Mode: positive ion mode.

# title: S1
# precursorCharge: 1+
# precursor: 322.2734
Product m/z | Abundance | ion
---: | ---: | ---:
182.140 | 57 | 
205.157 | 21 | 
213.165 | 22 | 
231.175 | 27 | 
259.241 | 38 | 
269.227 | 185 | C20H29+
287.237 | 1000 | C20H31O+
305.248 | 483 | C20H33O2+
Call: Likely formula C20H32O2 ([M+NH4]+, ion C20H36NO2+). Estimated probability 0.98. Observed at 410 s.

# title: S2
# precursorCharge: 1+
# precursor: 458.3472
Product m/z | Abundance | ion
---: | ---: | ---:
93.069 | 22 | 
121.065 | 676 | C8H9O+
133.086 | 876 | 
147.081 | 118 | C10H11O+
149.097 | 35 | 
163.112 | 24 | 
165.091 | 793 | C10H13O2+
177.112 | 146 | 
209.117 | 343 | C12H17O3+
227.128 | 103 | C12H19O4+
247.206 | 365 | C17H27O+
271.154 | 92 | C14H23O5+
291.232 | 482 | 
315.180 | 1000 | C16H27O6+
335.259 | 22 | 
373.232 | 25 | 
441.322 | 88 | C25H45O6+
Call: Likely formula C25H44O6 ([M+NH4]+, ion C25H48NO6+). Estimated probability 1.00. Observed at 413 s.
Possible structures for C25H44O6 [M+NH4]+ (probability): CCCCCCC(C)(C)c1ccc(OCCOCCOCCOCCOCCO)cc1 0.43 | CCCCCCCCCc1ccc(OCCOCCOCCOCCOCCO)cc1 0.11 | CCCCCC(C)(CC)c1ccc(OCCOCCOCCOCCOCCO)cc1 0.04 | CCC(C)CCC(CC)c1ccc(OCCOCCOCCOCCOCCO)cc1 0.04 | none of these 0.38

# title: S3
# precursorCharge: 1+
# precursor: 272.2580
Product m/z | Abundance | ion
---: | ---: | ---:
95.085 | 124 | C7H11+
97.101 | 38 | C7H13+
109.101 | 96 | C8H13+
111.117 | 34 | C8H15+
123.117 | 65 | C9H15+
137.132 | 34 | 
193.195 | 21 | 
211.206 | 158 | C14H27O+
254.248 | 277 | C16H32NO+
255.232 | 934 | C16H31O2+
272.259 | 1000 | precursor
Call: [M+H]+ of C16H33NO2. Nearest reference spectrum Myristoyl Ethanolamide, CCCCCCCCCCCCCC(=O)NCCO; the fit is partial, so an isomer is as likely. Branching and double-bond position are not determined by this spectrum. Observed at 436 s.

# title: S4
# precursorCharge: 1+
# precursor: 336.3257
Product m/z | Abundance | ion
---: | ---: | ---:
95.085 | 199 | C7H11+
97.101 | 133 | C7H13+
109.101 | 202 | C8H13+
111.117 | 71 | C8H15+
114.091 | 81 | C6H12NO+
121.101 | 101 | C9H13+
123.117 | 146 | C9H15+
128.107 | 90 | C7H14NO+
133.101 | 73 | C10H13+
135.117 | 108 | C10H15+
137.133 | 88 | C10H17+
142.123 | 73 | C8H16NO+
147.117 | 74 | C11H15+
149.133 | 87 | C11H17+
151.148 | 60 | C11H19+
156.139 | 55 | C9H18NO+
161.133 | 82 | C12H17+
163.148 | 57 | C12H19+
170.154 | 57 | C10H20NO+
175.148 | 83 | C13H19+
189.164 | 58 | 
219.211 | 54 | C16H27+
221.227 | 55 | C16H29+
240.232 | 59 | C15H30NO+
254.248 | 51 | C16H32NO+
301.289 | 594 | C22H37+
319.300 | 1000 | C22H39O+
336.326 | 887 | precursor
Call: Composition C22H42NO+; not identified further. Estimated probability 0.98. Observed at 462 s.

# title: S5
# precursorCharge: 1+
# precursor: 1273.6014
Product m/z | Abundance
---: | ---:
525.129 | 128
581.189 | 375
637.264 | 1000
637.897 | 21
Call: Unassigned. Observed at 484 s.

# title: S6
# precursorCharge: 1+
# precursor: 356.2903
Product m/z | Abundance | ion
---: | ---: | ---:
104.070 | 116 | C4H10NO2+
128.082 | 59 | C5H10N3O+
146.092 | 1000 | C5H12N3O2+
228.232 | 31 | 
356.291 | 669 | precursor
Call: Likely formula C19H37N3O3 ([M+H]+, ion C19H38N3O3+). Estimated probability 0.98. Observed at 498 s.
Possible structures for C19H37N3O3 [M+H]+ (probability): CCCCCCCCCCCCCC(=O)NC(=N)N(C)CC(=O)OC (in silico) 0.15 | none of these 0.85

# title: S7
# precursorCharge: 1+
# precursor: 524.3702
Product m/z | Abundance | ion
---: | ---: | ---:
104.107 | 438 | C5H14NO+
184.073 | 1000 | C5H15NO4P+
258.110 | 27 | 
295.194 | 31 | 
296.198 | 36 | 
341.305 | 32 | 
506.360 | 116 | C26H53NO6P+
524.370 | 255 | precursor
Call: Lipid: LPC 18:0 (C26H54NO7P, [M+H]+). Observed at 548 s.

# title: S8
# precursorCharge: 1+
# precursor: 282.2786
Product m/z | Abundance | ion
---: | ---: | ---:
95.085 | 102 | C7H11+
97.065 | 45 | C6H9O+
97.101 | 177 | C7H13+
100.076 | 74 | C5H10NO+
107.085 | 48 | C8H11+
109.101 | 86 | C8H13+
111.080 | 64 | C7H11O+
111.117 | 116 | C8H15+
114.091 | 124 | C6H12NO+
121.101 | 98 | C9H13+
123.117 | 52 | C9H15+
125.096 | 70 | C8H13O+
128.107 | 114 | C7H14NO+
135.117 | 143 | C10H15+
139.112 | 70 | C9H15O+
142.123 | 74 | C8H16NO+
149.133 | 114 | C11H17+
153.127 | 46 | C10H17O+
156.138 | 53 | C9H18NO+
163.148 | 88 | 
167.143 | 37 | C11H19O+
170.154 | 40 | C10H20NO+
177.164 | 57 | 
191.180 | 50 | 
198.185 | 37 | C12H24NO+
247.242 | 344 | C18H31+
265.253 | 281 | C18H33O+
282.279 | 1000 | precursor
Call: C18H35NO, seen as [M+H]+: FA 18:1 amide. Observed at 580 s.

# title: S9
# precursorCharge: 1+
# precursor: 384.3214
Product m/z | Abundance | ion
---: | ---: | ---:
104.071 | 117 | C4H10NO2+
128.082 | 61 | C5H10N3O+
146.093 | 1000 | C5H12N3O2+
256.264 | 33 | 
384.322 | 773 | precursor
Call: Likely formula C21H41N3O3 ([M+H]+, ion C21H42N3O3+). Estimated probability 0.91. Observed at 597 s.
Possible structures for C21H41N3O3 [M+H]+ (probability): CCCCCCCCCCCCCCCC(=O)NC(=N)N(C)CC(=O)OC (in silico) 0.15 | none of these 0.85

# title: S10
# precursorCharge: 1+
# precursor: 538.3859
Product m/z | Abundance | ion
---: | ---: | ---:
104.107 | 472 | C5H14NO+
184.074 | 1000 | C5H15NO4P+
185.077 | 25 | 
258.111 | 35 | 
355.322 | 35 | 
520.378 | 130 | C27H55NO6P+
538.388 | 278 | precursor
Call: LPC 19:0, C27H56NO7P, [M+H]+; lysophosphatidylcholine by its class-specific fragments. Observed at 597 s.

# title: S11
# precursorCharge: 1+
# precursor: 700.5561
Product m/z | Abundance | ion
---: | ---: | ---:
97.101 | 90 | C7H13+
111.117 | 55 | C8H15+
117.091 | 119 | C6H13O2+
125.132 | 20 | 
131.070 | 40 | C6H11O3+
133.086 | 1000 | C6H13O3+
135.101 | 21 | 
175.096 | 24 | 
177.112 | 288 | C8H17O4+
221.138 | 32 | 
Call: Likely formula C36H74O11 ([M+NH4]+, ion C36H78NO11+). Estimated probability 0.99. Observed at 600 s.
Possible structures for C36H74O11 [M+NH4]+ (probability): CCCCCCCCCCCCCCCCOCCOCCOCCOCCOCCOCCOCCOCCOCCOCCO 0.50 | none of these 0.50

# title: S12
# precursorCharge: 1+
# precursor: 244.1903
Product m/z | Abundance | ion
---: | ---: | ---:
93.070 | 35 | 
95.085 | 98 | C7H11+
97.065 | 39 | 
97.101 | 261 | C7H13+
99.080 | 29 | 
107.085 | 105 | C8H11+
109.101 | 36 | 
111.080 | 70 | C7H11O+
111.117 | 55 | C8H15+
114.091 | 22 | 
121.101 | 157 | C9H13+
123.117 | 35 | 
125.096 | 48 | C8H13O+
128.107 | 22 | 
135.117 | 34 | 
139.112 | 30 | 
163.148 | 1000 | C12H19+
181.159 | 989 | C12H21O+
198.185 | 145 | C12H24NO+
209.154 | 25 | 
227.164 | 405 | C13H23O3+
244.191 | 96 | precursor
Call: Composition C13H26NO3+; not identified further. Estimated probability 1.00. Observed at 619 s.

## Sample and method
Mass spectrometer: LTQ Velos ETD
Method: lipidomics LC-MS/MS positive mode
Run type: pooled QC
Study: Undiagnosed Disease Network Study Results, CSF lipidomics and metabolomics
